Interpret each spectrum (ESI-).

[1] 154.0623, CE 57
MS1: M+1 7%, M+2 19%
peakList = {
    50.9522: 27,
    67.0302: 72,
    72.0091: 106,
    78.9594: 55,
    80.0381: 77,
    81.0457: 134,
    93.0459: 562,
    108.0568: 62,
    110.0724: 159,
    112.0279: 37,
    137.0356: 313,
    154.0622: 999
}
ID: Putatively histidine (C6H9N3O2, [M-H]-): NC(Cc1cnc[nH]1)C(=O)O. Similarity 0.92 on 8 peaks. Elutes at 561 s.
Annotated peaks: 67.0302 C3H3N2- (loss of C3H5NO2); 72.0091 C2H2NO2- (loss of C4H6N2); 80.0381 C4H4N2-•; 81.0457 C4H5N2- from *Cc1cnc[nH]1; 93.0459 C5H5N2- (loss of CH3NO2); 108.0568 C5H6N3- (loss of CH2O2); 110.0724 C5H8N3- (loss of CO2); 137.0356 C6H5N2O2- (loss of NH3); 154.0622 C6H8N3O2- (precursor)

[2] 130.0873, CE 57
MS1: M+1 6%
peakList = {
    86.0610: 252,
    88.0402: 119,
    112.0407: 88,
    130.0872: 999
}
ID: Ion formula C6H12NO2-; adduct and structure open. Class: Carboxylic acids and derivatives. Confidence 1.00. Elutes at 562 s.
Annotated peaks: 86.0610 C4H8NO- (loss of C2H4O); 88.0402 C3H6NO2- (loss of C3H6); 130.0872 C6H12NO2- (precursor)

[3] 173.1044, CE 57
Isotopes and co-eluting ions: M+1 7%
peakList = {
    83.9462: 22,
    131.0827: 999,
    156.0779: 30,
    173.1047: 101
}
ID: C6H14N4O2, seen as [M-H]-; assigned to Arginine, NC(N)=NCCCC(N)C(=O)O. Class: Carboxylic acids and derivatives. Confidence 0.92. Elutes at 564 s.
Annotated peaks: 131.0827 C5H11N2O2- (loss of CH2N2); 173.1047 C6H13N4O2- (precursor)
Ranked candidates for C6H14N4O2 [M-H]-: Arginine, NC(N)=NCCCC(N)C(=O)O: 92%; other: 8%

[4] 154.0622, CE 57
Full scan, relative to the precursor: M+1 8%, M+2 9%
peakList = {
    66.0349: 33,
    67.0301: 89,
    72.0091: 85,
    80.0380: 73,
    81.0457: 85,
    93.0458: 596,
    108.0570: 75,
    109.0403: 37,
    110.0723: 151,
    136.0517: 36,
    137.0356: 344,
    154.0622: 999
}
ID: Neutral formula C6H9N3O2 ([M-H]-); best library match histidine, SMILES NC(Cc1cnc[nH]1)C(=O)O. Belongs to Organic acids and derivatives / Carboxylic acids and derivatives. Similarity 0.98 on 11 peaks. Elutes at 570 s.
Annotated peaks: 66.0349 C4H4N- (loss of C2H4N2O2); 67.0301 C3H3N2- (loss of C3H5NO2); 72.0091 C2H2NO2- (loss of C4H6N2); 80.0380 C4H4N2-•; 81.0457 C4H5N2- from *Cc1cnc[nH]1; 93.0458 C5H5N2- (loss of CH3NO2); 108.0570 C5H6N3- (loss of CH2O2); 109.0403 C5H5N2O- (loss of CH3NO); 110.0723 C5H8N3- (loss of CO2); 136.0517 C6H6N3O- (loss of H2O); 137.0356 C6H5N2O2- (loss of NH3); 154.0622 C6H8N3O2- (precursor)

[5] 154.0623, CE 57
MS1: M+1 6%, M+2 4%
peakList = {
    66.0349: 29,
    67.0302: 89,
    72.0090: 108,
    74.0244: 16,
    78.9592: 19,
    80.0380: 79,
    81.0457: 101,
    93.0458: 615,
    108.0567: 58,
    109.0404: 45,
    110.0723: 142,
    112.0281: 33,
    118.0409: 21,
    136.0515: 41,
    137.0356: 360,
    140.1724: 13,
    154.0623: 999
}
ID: C6H9N3O2, seen as [M-H]-. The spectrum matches histidine, NC(Cc1cnc[nH]1)C(=O)O (MSI level 2). Compound class: Carboxylic acids and derivatives. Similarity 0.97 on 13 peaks. Elutes at 574 s.
Annotated peaks: 66.0349 C4H4N- (loss of C2H4N2O2); 67.0302 C3H3N2- (loss of C3H5NO2); 72.0090 C2H2NO2- (loss of C4H6N2); 74.0244 C2H4NO2- glycinate; 80.0380 C4H4N2-•; 81.0457 C4H5N2- from *Cc1cnc[nH]1; 93.0458 C5H5N2- (loss of CH3NO2); 108.0567 C5H6N3- (loss of CH2O2); 109.0404 C5H5N2O- (loss of CH3NO); 110.0723 C5H8N3- (loss of CO2); 118.0409 C6H4N3- (loss of 2 H2O); 136.0515 C6H6N3O- (loss of H2O); 137.0356 C6H5N2O2- (loss of NH3); 154.0623 C6H8N3O2- (precursor)

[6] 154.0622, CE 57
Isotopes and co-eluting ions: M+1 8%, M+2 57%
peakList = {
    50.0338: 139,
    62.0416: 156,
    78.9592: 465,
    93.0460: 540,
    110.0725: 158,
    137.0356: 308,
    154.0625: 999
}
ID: Ion formula C6H8N3O2-; adduct and structure open. Class: Carboxylic acids and derivatives. Confidence 1.00. Elutes at 579 s.
Annotated peaks: 93.0460 C5H5N2- (loss of CH3NO2); 110.0725 C5H8N3- (loss of CO2); 137.0356 C6H5N2O2- (loss of NH3); 154.0625 C6H8N3O2- (precursor)

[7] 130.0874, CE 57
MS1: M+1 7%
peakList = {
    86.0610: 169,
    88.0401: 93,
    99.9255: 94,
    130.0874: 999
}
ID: Ion formula C6H12NO2-; adduct and structure open. Confidence 0.98. Elutes at 581 s.
Annotated peaks: 86.0610 C4H8NO- (loss of C2H4O); 88.0401 C3H6NO2- (loss of C3H6); 130.0874 C6H12NO2- (precursor)

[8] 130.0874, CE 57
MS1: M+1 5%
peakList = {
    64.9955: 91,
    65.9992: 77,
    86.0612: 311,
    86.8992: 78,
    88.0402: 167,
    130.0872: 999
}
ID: Ion formula C6H12NO2-; adduct and structure open. Confidence 0.98. Elutes at 586 s.
Annotated peaks: 86.0612 C4H8NO- (loss of C2H4O); 88.0402 C3H6NO2- (loss of C3H6); 130.0872 C6H12NO2- (precursor)

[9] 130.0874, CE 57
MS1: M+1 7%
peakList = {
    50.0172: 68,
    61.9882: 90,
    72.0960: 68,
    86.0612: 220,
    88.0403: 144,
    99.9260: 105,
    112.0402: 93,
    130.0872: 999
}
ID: Ion formula C6H12NO2-; adduct and structure open. Class: Carboxylic acids and derivatives. Confidence 1.00. Elutes at 591 s.
Annotated peaks: 50.0172 C4H2-•; 86.0612 C4H8NO- (loss of C2H4O); 88.0403 C3H6NO2- (loss of C3H6); 130.0872 C6H12NO2- (precursor)

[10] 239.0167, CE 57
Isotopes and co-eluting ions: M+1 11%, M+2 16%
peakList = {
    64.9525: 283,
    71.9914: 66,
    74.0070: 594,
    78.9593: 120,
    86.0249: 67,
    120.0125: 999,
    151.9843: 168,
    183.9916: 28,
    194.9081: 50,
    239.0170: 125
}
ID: Putatively Cystine (C6H12N2O4S2, [M-H]-): NC(CSSCC(N)C(=O)O)C(=O)O. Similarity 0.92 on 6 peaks. Elutes at 592 s.
Annotated peaks: 64.9525 HS2-; 71.9914 C2H2NS-; 74.0070 C2H4NS-; 86.0249 C3H4NO2-; 120.0125 C3H6NO2S-; 151.9843 C3H6NO2S2- (loss of C3H5NO2); 239.0170 C6H11N2O4S2- (precursor)

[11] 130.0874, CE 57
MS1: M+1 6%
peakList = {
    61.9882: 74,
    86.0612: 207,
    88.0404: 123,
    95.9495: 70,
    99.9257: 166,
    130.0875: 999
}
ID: Ion formula C6H12NO2-; adduct and structure open. Class: Carboxylic acids and derivatives. Confidence 0.95. Elutes at 601 s.
Annotated peaks: 86.0612 C4H8NO- (loss of C2H4O); 88.0404 C3H6NO2- (loss of C3H6); 130.0875 C6H12NO2- (precursor)

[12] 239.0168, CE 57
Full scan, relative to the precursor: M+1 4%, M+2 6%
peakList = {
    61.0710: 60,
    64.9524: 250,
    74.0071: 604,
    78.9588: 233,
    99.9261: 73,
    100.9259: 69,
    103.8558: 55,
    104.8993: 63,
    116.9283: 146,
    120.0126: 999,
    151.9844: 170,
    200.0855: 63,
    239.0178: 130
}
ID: C6H12N2O4S2, seen as [M-H]-; assigned to Cystine, NC(CSSCC(N)C(=O)O)C(=O)O. Class: Carboxylic acids and derivatives. Confidence 0.92. Elutes at 602 s.
Annotated peaks: 64.9524 HS2-; 74.0071 C2H4NS-; 120.0126 C3H6NO2S-; 151.9844 C3H6NO2S2- (loss of C3H5NO2); 239.0178 C6H11N2O4S2- (precursor)
Ranked candidates for C6H12N2O4S2 [M-H]-: Cystine, NC(CSSCC(N)C(=O)O)C(=O)O: 92%; other: 8%

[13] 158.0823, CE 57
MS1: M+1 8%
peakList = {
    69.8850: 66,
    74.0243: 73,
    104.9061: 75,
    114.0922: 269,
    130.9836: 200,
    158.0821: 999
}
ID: C7H12NO3-; most likely C7H13NO3 as [M-H]-. No structure assigned. Class: Carboxylic acids and derivatives. Confidence 0.99. Elutes at 717 s.
Annotated peaks: 74.0243 C2H4NO2- (loss of C5H8O); 114.0922 C6H12NO- (loss of CO2); 158.0821 C7H12NO3- (precursor)
Ranked candidates for C7H13NO3 [M-H]-: 2-methylbutyrylglycine, CCC(C)C(=O)NCC(=O)O: 22%; 2-(2,2-dimethylpropanoylamino)acetic acid, CC(C)(C)C(=O)NCC(=O)O: 8%; Gly-C5:0, CCCCC(=O)NCC(=O)O: 4%; Isovalerylglycine, CC(C)CC(=O)NCC(=O)O: 4%; other: 62%

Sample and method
Species named by the depositors: Eggerthella lenta
MS platform: Thermo Q Exactive HF hybrid Orbitrap
Run details: material: Bacterial culture supernatant; time point: TP4; chromatography: HILIC; ACQUITY UPLC BEH Amide (150 x 2.1mm,1.7um); sample: HR_c_TP4i_1; strain: c; time: 56
Data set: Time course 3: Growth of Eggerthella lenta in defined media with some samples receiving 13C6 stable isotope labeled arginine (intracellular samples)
